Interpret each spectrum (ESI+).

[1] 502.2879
strong (>30%): 459.2491 [C21H41NaO7P+ (C2H5N lost)] 502.2883 [C23H46NNaO7P+ (precursor)]
medium (5-30%): 339.2910 [C21H39O3+ (C2H7NNaO4P lost)] 405.3565
weak (<5%): 120.9653 164.0070 [C2H8NNaO4P+] 359.2108 361.2650 422.3799 441.2383 [C21H39NaO6P+ (C2H7NO lost)] 443.2879 485.2695 485.3426 485.3651
-> [M+Na]+ of C23H46NO7P. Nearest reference: LPE 18:1; the fit is partial. Compound class: lysophosphatidylethanolamine. Retention 1.7 min.

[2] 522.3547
strong (>30%): 522.3550 [C26H53NO7P+ (precursor)]
medium (5-30%): 104.1075 [C5H14NO+] 184.0732 [C5H15NO4P+] 504.3442 [C26H51NO6P+ (H2O lost)]
weak (<5%): 86.0964 [C5H12N+] 125.0006 [C2H6O4P+] 258.1099 339.2899 [C21H39O3+ (C5H14NO4P lost)] 520.6896
-> lysophosphatidylcholine; LPC 18:1; C26H52NO7P; [M+H]+. Retention 1.8 min.

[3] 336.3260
strong (>30%): 319.3003 [C22H39O+ (NH3 lost)] 336.3260 [C22H42NO+ (precursor)]
medium (5-30%): 301.2887 [C22H37+ (H2O + NH3 lost)]
weak (<5%): 69.0715 81.0712 83.0867 [C6H11+] 95.0859 [C7H11+] 97.1019 [C7H13+] 109.1005 [C8H13+] 121.1022 [C9H13+] 123.1172 [C9H15+] 133.0999 135.1162 [C10H15+] 240.2325 [C15H30NO+ (C7H12 lost)]
-> The ion is C22H42NO+. Estimated probability 0.99. Retention 3.8 min.

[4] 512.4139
strong (>30%): 512.4158 [C26H58NO8+ (precursor)]
medium (5-30%): 133.0856 [C6H13O3+] 327.2023 [C14H31O8+ (C12H27N lost)] 495.3878 [C26H55O8+ (NH3 lost)]
weak (<5%): 89.0616 177.1115 [C8H17O4+] 177.1214 184.0737 239.1532 257.2448 283.1786 327.2874 427.3800 477.3787 [C26H53O7+ (H2O + NH3 lost)]
-> Likely formula C26H54O8 ([M+NH4]+, ion C26H58NO8+). Estimated probability 0.95. Retention 1.7 min.
Structure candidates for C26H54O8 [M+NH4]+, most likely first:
- Dodecylheptaglycol, CCCCCCCCCCCCOCCOCCOCCOCCOCCOCCOCCO, p=18%
- CCCCCCCCCCC(C)OCCOCCOCCOCCOCCOCCOCCO (in silico), p=7%
- CCCCCCCC(CCCC)OCCOCCOCCOCCOCCOCCOCCO, p=6%
- none of these, p=69%

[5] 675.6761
strong (>30%): 338.3421 [C22H44NO+]
medium (5-30%): 303.3052 [C22H39+] 321.3163 [C22H41O+] 675.6756 [C44H87N2O2+ (precursor)]
-> The ion is C44H87N2O2+. Likely class: Fatty Acyls. Estimated probability 0.98. Retention 4.5 min.

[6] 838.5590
strong (>30%): 339.2896 [C21H39O3+] 385.2736 821.5381 [C46H78O10P+ (NH3 lost)] 838.5606 [C46H81NO10P+ (precursor)]
medium (5-30%): 803.5303
weak (<5%): 649.5274 695.4968
-> Ion formula probably C46H81NO10P+. Retention 5.1 min.

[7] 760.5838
strong (>30%): 760.5875 [C42H83NO8P+ (precursor)]
medium (5-30%): 184.0734 [C5H15NO4P+] 370.3681 [C23H48NO2+] 575.5000 [C37H67O4+ (C5H16NO4P lost)]
weak (<5%): 265.2581 368.4087 369.3885 619.4708 [C34H68O7P+ (C8H15NO lost)] 619.4968 702.5253
-> Lipid: PC 34:1 (C42H82NO8P, [M+H]+). Only the total of carbons and double bonds is known. Retention 5.2 min.

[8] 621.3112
strong (>30%): 621.3115 [C33H51O7P2+ (precursor)]
medium (5-30%): 453.1237 [C21H27O7P2+ (C12H24 lost)] 509.1829 [C25H35O7P2+ (C8H16 lost)] 565.2483 [C29H43O7P2+ (C4H8 lost)]
weak (<5%): 215.1411 223.0525 241.0617 [C11H14O4P+] 243.1736 270.3144 271.2045 [C19H27O+] 279.1125 335.1740 [C12H33O6P2+] 352.3590 433.1577
-> Likely formula C33H50O7P2 ([M+H]+, ion C33H51O7P2+). Likely class: Benzene and substituted derivatives. Estimated probability 0.93. Retention 4.8 min.
Structure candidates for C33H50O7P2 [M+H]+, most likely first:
- CC(C)(C)c1ccc(OP2OCC3(CO2)COP(=O)(Oc2ccc(C(C)(C)C)cc2C(C)(C)C)OC3)c(C(C)(C)C)c1, p=30%
- CC(C)(C)c1ccc(OP2(=O)OCC3(CO2)COP(=O)(c2ccc(C(C)(C)C)cc2C(C)(C)C)OC3)c(C(C)(C)C)c1 (in silico), p=4%
- none of these, p=66%

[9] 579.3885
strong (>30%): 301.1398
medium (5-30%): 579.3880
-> Unassigned. Retention 4.8 min.

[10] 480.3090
strong (>30%): 339.2897 [C21H39O3+ (C2H8NO4P lost)] 480.3099 [C23H47NO7P+ (precursor)]
medium (5-30%): 308.2950 [C20H38NO+ (C3H9O6P lost)] 462.2982 [C23H45NO6P+ (H2O lost)]
weak (<5%): 419.2561 [C21H40O6P+ (C2H7NO lost)]
-> Lipid: LPE 18:1 (C23H46NO7P, [M+H]+). The chain is known only by its carbons and double bonds. Retention 1.9 min.

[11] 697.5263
strong (>30%): 697.5250 [C37H75N2NaO6P+ (precursor)]
medium (5-30%): 514.4617 638.4503 [C34H66NNaO6P+ (C3H9N lost)]
weak (<5%): 363.1703 419.2371 475.2922 695.2911
-> Lipid SM 32:1;O2 (C37H75N2O6P, [M+Na]+); chains and positions are not fixed. Estimated probability 0.94. Retention 5.1 min.

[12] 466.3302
strong (>30%): 294.3152 [C20H40N+ (C3H9O6P lost)] 466.3287 [C23H49NO6P+ (precursor)]
medium (5-30%): 312.3255 [C20H42NO+ (C3H7O5P lost)] 448.3185 [C23H47NO5P+ (H2O lost)]
weak (<5%): 155.0097 392.2911 [C20H43NO4P+ (C3H6O2 lost)] 423.2877 [C21H44O6P+ (C2H5N lost)]
-> Likely formula C23H48NO6P ([M+H]+, ion C23H49NO6P+). Likely class: Glycerophospholipids. Estimated probability 0.98. Retention 2.9 min.

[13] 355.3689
strong (>30%): 338.3419 [C22H44NO+ (NH3 lost)]
medium (5-30%): 303.3048 321.3156
weak (<5%): 69.0723 83.0876 97.1020 135.1169 149.1328
-> Ion formula probably C22H47N2O+. Estimated probability 0.81. Retention 4.5 min.

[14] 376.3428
strong (>30%): 341.3036 [C21H41O3+ (H2O + NH3 lost)] 359.3164 [C21H43O4+ (NH3 lost)]
medium (5-30%): 267.2679 [C18H35O+ (C3H11NO3 lost)] 285.2788 [C18H37O2+ (C3H9NO2 lost)] 376.3394 [C21H46NO4+ (precursor)]
-> Likely formula C21H42O4 ([M+NH4]+, ion C21H46NO4+). Likely class: Glycerolipids. Estimated probability 1.00. Retention 3.7 min.

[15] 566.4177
strong (>30%): 425.3985 [C27H53O3+ (C2H8NO4P lost)] 566.4227 [C29H61NO7P+ (precursor)]
medium (5-30%): 548.4092 [C29H59NO6P+ (H2O lost)]
weak (<5%): 59.0641 278.2546 312.3609 394.3944 394.4098 505.3781 508.4833 548.4565 548.5212 549.4691
-> Lipid: LPE 24:0 (C29H60NO7P, [M+H]+). Branching and the place of the chain on the backbone are not determined. Retention 5.3 min.

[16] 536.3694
strong (>30%): 395.3526 [C25H47O3+ (C2H8NO4P lost)] 536.3727 [C27H55NO7P+ (precursor)]
medium (5-30%): 518.3561
weak (<5%): 258.2793 [C16H36NO+] 281.0473 298.3157 321.3171 [C22H41O+] 364.3674 415.0412 475.3200 [C25H48O6P+ (C2H7NO lost)] 503.1095 518.3840
-> Fragments are those of a lysophosphatidylethanolamine. Mass fits LPE 22:1, C27H54NO7P, as [M+H]+. Retention 3.5 min.

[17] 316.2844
strong (>30%): 316.2843 [C18H38NO3+ (precursor)]
medium (5-30%): 256.2633 [C16H34NO+ (C2H4O2 lost)]
weak (<5%): 87.0439 [C4H7O2+] 102.0921 [C5H12NO+] 127.0753 [C7H11O2+ (C11H27NO lost)] 230.2461 [C14H32NO+ (C4H6O2 lost)] 257.1187 258.2830 267.2383 274.2802 281.2013 281.2534 299.2069 299.2593 [C18H35O3+ (NH3 lost)]
-> The ion is C18H38NO3+. Estimated probability 1.00. Retention 1.9 min.
Structure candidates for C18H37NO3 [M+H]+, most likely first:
- 2-[dodecyl(2-hydroxyethyl)amino]ethyl acetate, CCCCCCCCCCCCN(CCO)CCOC(C)=O, p=26%
- none of these, p=74%

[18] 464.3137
strong (>30%): 292.2998 [C20H38N+ (C3H9O6P lost)] 464.3123 [C23H47NO6P+ (precursor)]
medium (5-30%): 310.3105 [C20H40NO+ (C3H7O5P lost)] 390.2764 [C20H41NO4P+ (C3H6O2 lost)] 446.3031 [C23H45NO5P+ (H2O lost)]
weak (<5%): 155.0100
-> Lipid LPE O-18:2 (C23H46NO6P, [M+H]+); chains and positions are not fixed. Estimated probability 0.95. Retention 2.2 min.

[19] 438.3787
strong (>30%): 421.3540 [C23H49O6+ (NH3 lost)] 438.3767 [C23H52NO6+ (precursor)]
medium (5-30%): 133.0883 239.1473 [C10H23O6+ (C13H29N lost)] 266.2808 319.1933 403.3199
weak (<5%): 89.0598 284.2869 378.1509 378.2374
-> Likely formula C23H48O6 ([M+NH4]+, ion C23H52NO6+). Likely class: Organooxygen compounds. Estimated probability 0.94. Retention 1.8 min.
Structure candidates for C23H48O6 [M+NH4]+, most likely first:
- 2-[2-[2-[2-(2-tridecoxyethoxy)ethoxy]ethoxy]ethoxy]ethanol, CCCCCCCCCCCCCOCCOCCOCCOCCOCCO, p=27%
- none of these, p=73%

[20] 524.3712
strong (>30%): 524.3708 [C26H55NO7P+ (precursor)]
medium (5-30%): 184.0730 [C5H15NO4P+] 506.3607 [C26H53NO6P+ (H2O lost)]
weak (<5%): 86.0969 104.1079 [C5H14NO+] 124.9989 [C2H6O4P+] 258.1096 341.3077 447.2877
-> lysophosphatidylcholine; LPC 18:0; C26H54NO7P; [M+H]+. Retention 2.4 min.

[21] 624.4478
strong (>30%): 165.0910 [C10H13O2+] 431.3895 [C29H51O2+ (C6H11NO6 lost)] 624.4481 [C35H62NO8+ (precursor)]
medium (5-30%): 607.4005
weak (<5%): 317.1034 607.4212 [C35H59O8+ (NH3 lost)]
-> Likely formula C35H58O8 ([M+NH4]+, ion C35H62NO8+). Likely class: Prenol lipids. Estimated probability 0.99. Retention 3.2 min.
Structure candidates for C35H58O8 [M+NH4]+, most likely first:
- Cc1c(C)c2c(c(C)c1OC1OC(C(=O)O)C(O)C(O)C1O)CCC(C)(CCCC(C)CCCC(C)CCCC(C)C)O2 (in silico), p=23%
- none of these, p=77%

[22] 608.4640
strong (>30%): 608.4653 [C32H67NO7P+ (precursor)]
medium (5-30%): 184.0733 [C5H15NO4P+] 590.4555 [C32H65NO6P+ (H2O lost)]
weak (<5%): 104.1075 [C5H14NO+] 425.3969 [C27H53O3+ (C5H14NO4P lost)] 606.5316
-> Lipid: LPC 24:0 (C32H66NO7P, [M+H]+). Retention 5.1 min.

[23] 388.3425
strong (>30%): 129.0538 [C6H9O3+] 371.3132 [C22H43O4+ (NH3 lost)]
medium (5-30%): 101.0596 [C5H9O2+] 111.0430 [C6H7O2+] 147.0646 [C6H11O4+] 241.1801 259.1906 [C14H27O4+ (C8H19N lost)] 347.2229 371.2269 388.3373
weak (<5%): 71.0859 371.3885
-> The ion is C22H46NO4+. Likely class: Fatty Acyls. Estimated probability 1.00. Retention 2.7 min.

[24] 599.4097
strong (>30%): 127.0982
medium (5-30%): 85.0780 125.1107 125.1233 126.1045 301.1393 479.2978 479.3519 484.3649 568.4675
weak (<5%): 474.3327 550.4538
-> Not annotated. Retention 4.6 min.

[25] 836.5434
strong (>30%): 337.2752 [C21H37O3+] 361.2735 [C23H37O3+] 385.2740 819.5204 [C46H76O10P+ (NH3 lost)] 836.5450 [C46H79NO10P+ (precursor)]
medium (5-30%): 364.3939 [C25H50N+] 801.4897 801.5210
weak (<5%): 783.4938 [C46H72O8P+ (2 H2O + NH3 lost)]
-> Likely formula C46H75O10P ([M+NH4]+, ion C46H79NO10P+). Likely class: Glycerophospholipids. Estimated probability 0.97. Retention 4.7 min.

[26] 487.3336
strong (>30%): 375.2083 [C22H32O3P+ (C8H16 lost)] 431.2708 [C26H40O3P+ (C4H8 lost)] 487.3333 [C30H48O3P+ (precursor)]
medium (5-30%): 263.0827 [C14H16O3P+] 319.1459 [C18H24O3P+ (C12H24 lost)]
-> Likely formula C30H47O3P ([M+H]+, ion C30H48O3P+). Estimated probability 0.98. Retention 5.0 min.
Structure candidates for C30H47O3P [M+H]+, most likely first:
- CCP(=O)(Oc1ccc(C(C)(C)C)cc1C(C)(C)C)Oc1ccc(C(C)(C)C)cc1C(C)(C)C (in silico), p=8%
- bis(2,4-ditert-butyl-6-methylphenyl) hydrogen phosphite, Cc1cc(C(C)(C)C)cc(C(C)(C)C)c1OP(O)Oc1c(C)cc(C(C)(C)C)cc1C(C)(C)C, p=6%
- bis(2,4-ditert-butylphenyl) ethyl phosphite, CCOP(Oc1ccc(C(C)(C)C)cc1C(C)(C)C)Oc1ccc(C(C)(C)C)cc1C(C)(C)C, p=4%
- bis(2,6-ditert-butyl-4-methylphenyl) hydrogen phosphite, Cc1cc(C(C)(C)C)c(OP(O)Oc2c(C(C)(C)C)cc(C)cc2C(C)(C)C)c(C(C)(C)C)c1, p=4%
- none of these, p=78%

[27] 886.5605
strong (>30%): 385.2721 387.2892 [C25H39O3+] 869.5339 [C50H78O10P+ (NH3 lost)] 886.5613 [C50H81NO10P+ (precursor)]
medium (5-30%): 851.5173 [C50H76O9P+ (H2O + NH3 lost)]
weak (<5%): 833.5114 [C50H74O8P+ (2 H2O + NH3 lost)]
-> Likely formula C50H77O10P ([M+NH4]+, ion C50H81NO10P+). Likely class: Glycerophospholipids. Estimated probability 0.98. Retention 4.9 min.

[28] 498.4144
strong (>30%): 165.0903 [C10H13O2+] 211.0956 [C11H15O4+] 463.3776 [C29H51O4+ (H2O + NH3 lost)] 498.4191 [C29H56NO5+ (precursor)]
medium (5-30%): 193.0853 [C11H13O3+] 438.3254
weak (<5%): 137.0947 312.3611 372.9640 481.3830
-> Likely formula C29H52O5 ([M+NH4]+, ion C29H56NO5+). Estimated probability 0.98. Retention 5.3 min.

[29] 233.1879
strong (>30%): 107.0498 [C7H7O+ (C9H18 lost)] 135.0809 [C9H11O+ (C7H14 lost)] 163.1126 [C11H15O+ (C5H10 lost)] 233.1900 [C16H25O+ (precursor)]
medium (5-30%): 121.0649 [C8H9O+ (C8H16 lost)] 132.0656 149.0981 173.0188
weak (<5%): 103.0559 121.0770 177.1248 177.1358
-> The ion is C16H25O+. Estimated probability 0.99. Retention 2.8 min.

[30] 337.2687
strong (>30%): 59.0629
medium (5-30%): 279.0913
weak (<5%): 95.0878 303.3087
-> No annotation. Retention 4.5 min.

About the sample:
Species: Mus musculus
Study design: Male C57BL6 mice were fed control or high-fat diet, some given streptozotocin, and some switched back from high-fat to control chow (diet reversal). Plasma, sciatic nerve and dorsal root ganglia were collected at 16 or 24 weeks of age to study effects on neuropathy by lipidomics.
Strain: C57BL/6
Time: 24 weeks of age
Treatment: control diet
Material: dorsal root ganglia
Data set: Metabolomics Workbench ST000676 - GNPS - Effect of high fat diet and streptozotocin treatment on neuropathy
